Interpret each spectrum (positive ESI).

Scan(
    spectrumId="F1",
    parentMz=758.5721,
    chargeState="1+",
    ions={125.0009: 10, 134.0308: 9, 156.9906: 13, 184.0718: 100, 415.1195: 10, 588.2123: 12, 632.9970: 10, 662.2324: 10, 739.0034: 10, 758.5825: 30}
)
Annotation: [M+H]+ of PC 34:2, C42H80NO8P (rule-based lipid annotation). Retention 246 s.
Assigned peaks: 184.0718 C5H15NO4P+

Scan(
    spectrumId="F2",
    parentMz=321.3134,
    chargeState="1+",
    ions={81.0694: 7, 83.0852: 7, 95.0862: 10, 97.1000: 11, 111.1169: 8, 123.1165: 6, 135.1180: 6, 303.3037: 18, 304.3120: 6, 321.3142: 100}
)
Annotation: Ion formula C22H41O+; adduct and structure open. (p = 1.00). Retention 356 s.
Assigned peaks: 81.0694 C6H9+; 83.0852 C6H11+; 95.0862 C7H11+; 97.1000 C7H13+; 111.1169 C8H15+; 123.1165 C9H15+; 303.3037 C22H39+ loss of H2O; 321.3142 C22H41O+ (precursor)

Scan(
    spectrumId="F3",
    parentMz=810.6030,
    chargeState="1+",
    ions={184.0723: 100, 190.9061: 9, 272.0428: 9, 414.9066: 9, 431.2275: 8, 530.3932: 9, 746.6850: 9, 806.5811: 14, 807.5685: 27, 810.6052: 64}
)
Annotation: Lipid: PC 38:4 (C46H84NO8P, [M+H]+). Retention 399 s.
Assigned peaks: 272.0428 C14H11NO3P+; 530.3932 C29H57NO5P+

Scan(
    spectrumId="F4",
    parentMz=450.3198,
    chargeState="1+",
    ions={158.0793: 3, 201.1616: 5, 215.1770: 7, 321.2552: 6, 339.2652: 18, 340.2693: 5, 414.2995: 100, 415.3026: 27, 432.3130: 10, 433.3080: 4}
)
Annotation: Neutral formula C26H43NO5 ([M+H]+); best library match Glycoursodeoxycholic acid, SMILES CC12CCC3C(C(O)CC4CC(O)CCC43C)C1CCC2C(C)CCC(=O)NCC(=O)O. The isomer Glycohyodeoxycholic acid (CC(CCC(=O)NCC(=O)O)C1CCC2C3CC(O)C4CC(O)CCC4(C)C3CCC12C) fits about as well. Retention 227 s.
Assigned peaks: 158.0793 C7H12NO3+; 201.1616 C15H21+; 215.1770 C16H23+; 321.2552 C24H33+; 339.2652 C24H35O+; 414.2995 C26H40NO3+ loss of 2 H2O

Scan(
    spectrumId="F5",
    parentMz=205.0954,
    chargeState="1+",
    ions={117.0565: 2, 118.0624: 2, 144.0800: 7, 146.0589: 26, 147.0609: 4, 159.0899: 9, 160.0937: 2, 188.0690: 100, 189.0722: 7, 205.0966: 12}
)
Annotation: C11H12N2O2, seen as [M+H]+. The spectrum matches Tryptophan, NC(Cc1c[nH]c2ccccc12)C(=O)O (MSI level 2). Could also be O=C(O)CNCc1c[nH]c2ccccc12. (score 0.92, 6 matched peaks). Retention 78 s.
Assigned peaks: 118.0624 C8H8N+ loss of C3H5NO2; 144.0800 C10H10N+ loss of CH3NO2; 146.0589 C9H8NO+ loss of C2H5NO; 159.0899 C10H11N2+ loss of CH2O2; 188.0690 C11H10NO2+ loss of NH3; 205.0966 C11H13N2O2+ (precursor)

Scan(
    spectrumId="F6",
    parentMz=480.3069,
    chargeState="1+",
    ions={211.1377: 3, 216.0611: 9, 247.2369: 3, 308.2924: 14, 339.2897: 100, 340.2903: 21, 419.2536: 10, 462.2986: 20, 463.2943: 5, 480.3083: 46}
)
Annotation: Fragments are those of a lysophosphatidylethanolamine. Mass fits LPE 18:1, C23H46NO7P, as [M+H]+. Retention 265 s.
Assigned peaks: 216.0611 C5H15NO6P+; 308.2924 C20H38NO+; 339.2897 C21H39O3+; 419.2536 C21H40O6P+ loss of C2H7NO; 462.2986 C23H45NO6P+ loss of H2O; 480.3083 C23H47NO7P+ (precursor)

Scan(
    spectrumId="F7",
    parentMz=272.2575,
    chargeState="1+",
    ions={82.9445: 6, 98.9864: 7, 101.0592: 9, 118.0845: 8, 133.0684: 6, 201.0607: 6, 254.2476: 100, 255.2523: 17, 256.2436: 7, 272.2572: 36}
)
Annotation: Ion C16H34NO2+, likely [M+H]+ of C16H33NO2; structure open. (p = 0.92). Retention 226 s.
Assigned peaks: 101.0592 C5H9O2+; 118.0845 C5H12NO2+; 254.2476 C16H32NO+ loss of H2O; 272.2572 C16H34NO2+ (precursor)

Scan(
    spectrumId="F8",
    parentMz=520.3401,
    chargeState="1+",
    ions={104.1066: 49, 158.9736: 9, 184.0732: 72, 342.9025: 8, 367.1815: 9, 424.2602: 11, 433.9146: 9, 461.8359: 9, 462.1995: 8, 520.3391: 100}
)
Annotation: Lipid: LPC 18:2 (C26H50NO7P, [M+H]+). Retention 255 s.
Assigned peaks: 104.1066 C5H14NO+; 367.1815 C16H32O7P+; 424.2602 C23H39NO4P+ loss of C3H12O3; 520.3391 C26H51NO7P+ (precursor)

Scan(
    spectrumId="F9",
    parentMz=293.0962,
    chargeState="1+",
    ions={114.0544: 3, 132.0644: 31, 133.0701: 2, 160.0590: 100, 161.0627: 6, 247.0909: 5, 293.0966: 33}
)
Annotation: [M+H]+ of C10H16N2O8: EDTA, O=C(O)CN(CCN(CC(=O)O)CC(=O)O)CC(=O)O. (p = 0.94). Retention 16 s.
Assigned peaks: 132.0644 C5H10NO3+; 160.0590 C6H10NO4+ from *CCN(CC(=O)O)CC(=O)O; 247.0909 C9H15N2O6+ loss of CH2O2; 293.0966 C10H17N2O8+ (precursor)
Ranked candidates for C10H16N2O8 [M+H]+: EDTA, O=C(O)CN(CCN(CC(=O)O)CC(=O)O)CC(=O)O, p=0.94; other, p=0.06

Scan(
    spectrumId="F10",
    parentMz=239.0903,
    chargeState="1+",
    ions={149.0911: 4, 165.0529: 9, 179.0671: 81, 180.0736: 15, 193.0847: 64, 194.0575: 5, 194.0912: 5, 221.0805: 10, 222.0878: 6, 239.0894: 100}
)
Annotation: Ion C12H15O5+, likely [M+H]+ of C12H14O5; structure open. (p = 0.96). Retention 162 s.
Assigned peaks: 165.0529 C9H9O3+ loss of C3H6O2; 179.0671 C10H11O3+ loss of C2H4O2; 193.0847 C11H13O3+ loss of CH2O2; 221.0805 C12H13O4+ loss of H2O; 239.0894 C12H15O5+ (precursor)
Ranked candidates for C12H14O5 [M+H]+: 3-carboxy-4-methyl-5-propylene-2-furanpropanoic acid, CC=Cc1oc(CCC(=O)O)c(C(=O)O)c1C, p=0.35; 3,4-dimethyl-5-carboxyethyl-2-furanacrylic acid, Cc1c(C=CC(=O)O)oc(CCC(=O)O)c1C, p=0.14; CC1=CC(=O)C(CC(=O)O)(CC(=O)O)C(C)=C1, p=0.04; CC1=CC=C(C)C(CC(=O)O)(CC(=O)O)C1=O, p=0.03; other, p=0.44

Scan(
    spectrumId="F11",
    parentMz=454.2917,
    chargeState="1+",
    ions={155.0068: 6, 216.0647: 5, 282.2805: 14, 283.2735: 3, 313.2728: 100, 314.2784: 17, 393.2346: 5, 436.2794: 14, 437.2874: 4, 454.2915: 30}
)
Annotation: LPE 16:0, C21H44NO7P, [M+H]+; lysophosphatidylethanolamine by its class-specific fragments. Retention 260 s.
Assigned peaks: 313.2728 C19H37O3+; 393.2346 C19H38O6P+ loss of C2H7NO; 436.2794 C21H43NO6P+ loss of H2O; 454.2915 C21H45NO7P+ (precursor)

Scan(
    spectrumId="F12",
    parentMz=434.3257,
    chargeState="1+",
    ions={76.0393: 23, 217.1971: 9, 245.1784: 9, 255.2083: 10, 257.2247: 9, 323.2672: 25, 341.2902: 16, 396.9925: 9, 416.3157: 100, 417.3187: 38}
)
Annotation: C26H43NO4, [M+H]+: Glycolithocholic acid or an isomer (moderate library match). CC(CCC(=O)NCC(=O)O)C1CCC2C3CCC4CC(O)CCC4(C)C3CCC12C. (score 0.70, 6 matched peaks). Retention 253 s.
Assigned peaks: 76.0393 C2H6NO2+; 323.2672 C24H35+; 416.3157 C26H42NO3+ loss of H2O

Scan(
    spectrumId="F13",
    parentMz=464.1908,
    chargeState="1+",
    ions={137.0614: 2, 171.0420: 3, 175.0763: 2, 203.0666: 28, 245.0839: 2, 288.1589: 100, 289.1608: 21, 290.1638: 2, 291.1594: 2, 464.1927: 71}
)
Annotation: Ion C23H30NO9+, likely [M+H]+ of C23H29NO9; structure open. (p = 0.95). Retention 182 s.
Assigned peaks: 203.0666 C12H11O3+; 288.1589 C17H22NO3+; 464.1927 C23H30NO9+ (precursor)
Ranked candidates for C23H29NO9 [M+H]+: COc1cc(C=CC=CC(=O)N2CCCCC2)ccc1OC1OC(C(=O)O)C(O)C(O)C1O (in silico), p=0.20; other, p=0.80

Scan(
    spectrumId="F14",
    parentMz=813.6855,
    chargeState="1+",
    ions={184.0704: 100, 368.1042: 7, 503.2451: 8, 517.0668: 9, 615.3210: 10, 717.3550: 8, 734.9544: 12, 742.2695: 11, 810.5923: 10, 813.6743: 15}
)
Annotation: Lipid: SM 42:2;O2 (C47H93N2O6P, [M+H]+). Retention 300 s.
Assigned peaks: 184.0704 C5H15NO4P+; 813.6743 C47H94N2O6P+ (precursor)

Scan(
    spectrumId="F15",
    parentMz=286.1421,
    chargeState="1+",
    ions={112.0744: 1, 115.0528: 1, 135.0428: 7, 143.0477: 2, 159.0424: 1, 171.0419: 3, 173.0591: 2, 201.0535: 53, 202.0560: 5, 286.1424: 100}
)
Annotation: Piperine, C17H19NO3, [M+H]+, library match (level 2). SMILES C(C=CC(=O)N1CCCCC1)=Cc1ccc2c(c1)OCO2. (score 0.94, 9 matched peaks). Retention 235 s.
Assigned peaks: 112.0744 C6H10NO+ from *C(=O)N1CCCCC1; 115.0528 C9H7+; 135.0428 C8H7O2+; 143.0477 C10H7O+; 159.0424 C10H7O2+; 171.0419 C11H7O2+; 173.0591 C11H9O2+ from *C=CC=Cc1ccc2c(c1)OCO2; 201.0535 C12H9O3+ from *C(=O)C=CC=Cc1ccc2c(c1)OCO2; 286.1424 C17H20NO3+ (precursor)

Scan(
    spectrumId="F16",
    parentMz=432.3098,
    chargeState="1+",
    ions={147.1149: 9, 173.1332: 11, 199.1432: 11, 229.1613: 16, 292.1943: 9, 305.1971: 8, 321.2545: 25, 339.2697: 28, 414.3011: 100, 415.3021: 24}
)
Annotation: Ion formula C26H42NO4+; adduct and structure open. (p = 0.96). Retention 224 s.
Assigned peaks: 147.1149 C11H15+; 321.2545 C24H33+; 414.3011 C26H40NO3+ loss of H2O

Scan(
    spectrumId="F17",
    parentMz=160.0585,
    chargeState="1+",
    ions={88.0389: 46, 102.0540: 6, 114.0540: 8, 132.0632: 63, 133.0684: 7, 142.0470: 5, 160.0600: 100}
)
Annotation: Ion formula C6H10NO4+; adduct and structure open. May be an in-source fragment. (p = 0.96). Retention 21 s.
Assigned peaks: 88.0389 C3H6NO2+ loss of C3H4O2; 102.0540 C4H8NO2+ loss of C2H2O2; 114.0540 C5H8NO2+ loss of CH2O2; 132.0632 C5H10NO3+ loss of CO; 142.0470 C6H8NO3+ loss of H2O; 160.0600 C6H10NO4+ (precursor)

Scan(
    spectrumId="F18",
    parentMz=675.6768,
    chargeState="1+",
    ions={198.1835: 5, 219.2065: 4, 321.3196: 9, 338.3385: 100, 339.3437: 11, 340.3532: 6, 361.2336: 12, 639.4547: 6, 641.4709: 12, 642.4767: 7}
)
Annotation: Ion formula C44H87N2O2+; adduct and structure open. (p = 0.99). Retention 356 s.
Assigned peaks: 198.1835 C12H24NO+; 338.3385 C22H44NO+; 340.3532 C22H46NO+

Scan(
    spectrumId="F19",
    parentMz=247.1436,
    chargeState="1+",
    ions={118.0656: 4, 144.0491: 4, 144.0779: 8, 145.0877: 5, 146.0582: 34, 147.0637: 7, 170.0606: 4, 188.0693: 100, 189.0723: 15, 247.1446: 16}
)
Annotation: Ion formula C14H19N2O2+; adduct and structure open. (p = 1.00). Retention 122 s.
Assigned peaks: 144.0779 C10H10N+; 146.0582 C9H8NO+; 188.0693 C11H10NO2+ loss of C3H9N; 247.1446 C14H19N2O2+ (precursor)

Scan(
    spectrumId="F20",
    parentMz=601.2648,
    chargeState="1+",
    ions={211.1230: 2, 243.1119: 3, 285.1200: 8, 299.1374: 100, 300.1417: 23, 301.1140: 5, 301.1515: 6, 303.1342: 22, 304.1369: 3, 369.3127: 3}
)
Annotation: Ion formula C33H37N4O7+; adduct and structure open. (p = 0.95). Retention 216 s.

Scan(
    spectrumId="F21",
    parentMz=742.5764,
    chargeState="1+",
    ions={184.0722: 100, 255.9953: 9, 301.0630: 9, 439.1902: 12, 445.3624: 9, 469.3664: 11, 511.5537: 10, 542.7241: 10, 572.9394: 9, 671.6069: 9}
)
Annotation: Lipid: PC O-34:3 (C42H80NO7P, [M+H]+). Only the total of carbons and double bonds is known. Retention 373 s.
Assigned peaks: 445.3624 C29H49O3+; 469.3664 C24H54O6P+

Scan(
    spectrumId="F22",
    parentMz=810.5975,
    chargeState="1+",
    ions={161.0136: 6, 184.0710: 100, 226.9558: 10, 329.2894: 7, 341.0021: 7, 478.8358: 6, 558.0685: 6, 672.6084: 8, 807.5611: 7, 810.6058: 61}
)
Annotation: Fragments are those of a phosphatidylcholine. Mass fits PC 38:4, C46H84NO8P, as [M+H]+. Retention 443 s.
Assigned peaks: 184.0710 C5H15NO4P+

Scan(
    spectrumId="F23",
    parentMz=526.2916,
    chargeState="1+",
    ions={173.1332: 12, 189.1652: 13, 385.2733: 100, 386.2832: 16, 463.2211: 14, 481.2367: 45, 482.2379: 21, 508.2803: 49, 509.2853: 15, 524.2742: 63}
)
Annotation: Fragments are those of a lysophosphatidylethanolamine. Mass fits LPE 22:6, C27H44NO7P, as [M+H]+. Retention 253 s.
Assigned peaks: 385.2733 C25H37O3+; 463.2211 C25H36O6P+ loss of C2H9NO; 481.2367 C25H38O7P+ loss of C2H7N; 508.2803 C27H43NO6P+ loss of H2O

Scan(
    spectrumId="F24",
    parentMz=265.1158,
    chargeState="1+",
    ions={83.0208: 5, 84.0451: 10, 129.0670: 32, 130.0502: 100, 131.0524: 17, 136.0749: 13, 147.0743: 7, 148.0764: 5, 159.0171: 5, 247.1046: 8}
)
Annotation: Tentative: Phenylacetylglutamine (C13H16N2O4, [M+H]+), NC(=O)CCC(NC(=O)Cc1ccccc1)C(=O)O, or a close isomer. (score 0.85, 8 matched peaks). Retention 134 s.
Assigned peaks: 84.0451 C4H6NO+; 129.0670 C10H9+; 130.0502 C5H8NO3+; 136.0749 C8H10NO+; 147.0743 C5H11N2O3+; 247.1046 C13H15N2O3+ loss of H2O

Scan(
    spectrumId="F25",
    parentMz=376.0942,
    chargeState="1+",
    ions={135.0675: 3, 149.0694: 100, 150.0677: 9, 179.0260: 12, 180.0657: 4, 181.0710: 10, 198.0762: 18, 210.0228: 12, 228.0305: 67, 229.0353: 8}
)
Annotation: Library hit: n1cc(C(=O)O)c(OC)c(C)c1CS(=O)c1nc2cc(OC)ccc2[nH]1; C17H17N3O5S; [M+H]+. Regioisomers cannot be ruled out by MS2. Retention 156 s.
Assigned peaks: 149.0694 C8H9N2O+ from *c1nc2cc(OC)ccc2[nH]1; 179.0260 C8H7N2OS+; 228.0305 C9H10NO4S+ from *S(=O)Cc1ncc(C(=O)O)c(OC)c1C

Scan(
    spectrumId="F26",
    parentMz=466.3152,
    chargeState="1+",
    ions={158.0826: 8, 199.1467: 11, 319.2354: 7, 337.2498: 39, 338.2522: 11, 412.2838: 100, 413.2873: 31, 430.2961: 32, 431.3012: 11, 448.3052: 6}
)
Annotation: Formula C26H43NO6, ion [M+H]+. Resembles glycocholic acid (CC(CCC(=O)NCC(=O)O)C1CCC2C3C(O)CC4CC(O)CCC4(C)C3CC(O)C12C) but not peak for peak; possibly an isomer. Retention 205 s.
Assigned peaks: 199.1467 C15H19+; 337.2498 C24H33O+; 412.2838 C26H38NO3+ loss of 3 H2O; 430.2961 C26H40NO4+ loss of 2 H2O; 448.3052 C26H42NO5+ loss of H2O

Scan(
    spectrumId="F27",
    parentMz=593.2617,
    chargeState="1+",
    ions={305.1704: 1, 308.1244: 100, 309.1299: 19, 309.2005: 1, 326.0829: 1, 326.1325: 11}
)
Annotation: Ion formula C34H38N2NaO6+; adduct and structure open. (p = 0.96). Retention 236 s.

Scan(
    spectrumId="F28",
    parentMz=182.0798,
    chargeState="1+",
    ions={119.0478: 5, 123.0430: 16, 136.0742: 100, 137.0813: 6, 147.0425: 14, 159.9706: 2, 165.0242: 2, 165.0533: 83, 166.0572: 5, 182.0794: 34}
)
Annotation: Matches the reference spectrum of Tyrosine. Formula C9H11NO3, ion [M+H]+, structure NC(Cc1ccc(O)cc1)C(=O)O. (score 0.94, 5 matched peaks). Retention 23 s.
Assigned peaks: 119.0478 C8H7O+ loss of CH5NO2; 123.0430 C7H7O2+ loss of C2H5NO; 136.0742 C8H10NO+ loss of CH2O2; 147.0425 C9H7O2+ loss of H2O + NH3; 165.0533 C9H9O3+ loss of NH3; 182.0794 C9H12NO3+ (precursor)

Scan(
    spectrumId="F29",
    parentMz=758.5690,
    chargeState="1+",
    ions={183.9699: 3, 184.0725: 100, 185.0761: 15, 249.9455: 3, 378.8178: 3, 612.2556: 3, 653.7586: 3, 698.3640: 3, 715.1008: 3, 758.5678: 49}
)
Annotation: PC 34:2, C42H80NO8P, [M+H]+; phosphatidylcholine by its class-specific fragments. Retention 269 s.

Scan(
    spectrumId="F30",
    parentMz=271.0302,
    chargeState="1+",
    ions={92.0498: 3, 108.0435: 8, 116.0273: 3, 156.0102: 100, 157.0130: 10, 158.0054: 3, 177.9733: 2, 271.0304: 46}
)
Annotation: Level 2: sulfamethizole | C9H10N4O2S2 | [M+H]+ | c1(NS(=O)(=O)c2ccc(N)cc2)nnc(C)s1. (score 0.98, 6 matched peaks). Retention 149 s.
Assigned peaks: 92.0498 C6H6N+ from *c1ccc(N)cc1; 108.0435 C6H6NO+; 116.0273 C3H6N3S+; 156.0102 C6H6NO2S+ from *S(=O)(=O)c1ccc(N)cc1; 271.0304 C9H11N4O2S2+ (precursor)

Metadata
Organism: Homo sapiens
MS platform: maXis
Preparation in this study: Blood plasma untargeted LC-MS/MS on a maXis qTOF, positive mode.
Time: 300 min after dosing
Material: blood plasma
Treatment: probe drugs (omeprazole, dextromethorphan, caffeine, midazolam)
Method: LC-MS/MS positive mode maXis
Clinical group: before antibiotics
Dataset: INN - Drug Metabolism Blood
Repository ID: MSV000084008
